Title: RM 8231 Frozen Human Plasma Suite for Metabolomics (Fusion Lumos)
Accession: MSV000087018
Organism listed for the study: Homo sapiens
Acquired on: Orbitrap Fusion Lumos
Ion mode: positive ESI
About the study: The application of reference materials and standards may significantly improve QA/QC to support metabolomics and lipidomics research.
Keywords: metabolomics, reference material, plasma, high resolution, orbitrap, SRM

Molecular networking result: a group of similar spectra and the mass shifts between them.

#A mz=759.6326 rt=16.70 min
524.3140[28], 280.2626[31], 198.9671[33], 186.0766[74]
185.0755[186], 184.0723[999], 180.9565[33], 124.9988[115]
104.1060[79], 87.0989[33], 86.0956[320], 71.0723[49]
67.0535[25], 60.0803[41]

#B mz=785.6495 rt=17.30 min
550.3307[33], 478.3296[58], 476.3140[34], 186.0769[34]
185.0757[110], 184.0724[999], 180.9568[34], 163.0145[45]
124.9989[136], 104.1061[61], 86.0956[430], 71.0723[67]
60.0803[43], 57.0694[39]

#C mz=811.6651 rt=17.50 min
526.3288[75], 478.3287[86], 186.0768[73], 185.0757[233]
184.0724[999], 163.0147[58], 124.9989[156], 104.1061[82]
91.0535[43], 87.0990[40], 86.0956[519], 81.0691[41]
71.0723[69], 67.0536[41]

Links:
A to B: +26.0169, +C2H2
B to C: +26.0156, +C2H2

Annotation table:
A: [M+H]+ of SM 38:1;O2, C43H87N2O6P (rule-based lipid annotation). Only the total of carbons and double bonds is known.
B: Fragments: 184.0724 C5H15NO4P+, 86.0956 C5H12N+. sphingomyelin; SM 40:2;O2; C45H89N2O6P; [M+H]+.
C: Peaks explained: 184.0724 C5H15NO4P+, 124.9989 C2H6O4P+, 86.0956 C5H12N+. SM 42:3;O2, C47H91N2O6P, [M+H]+; sphingomyelin by its class-specific fragments.
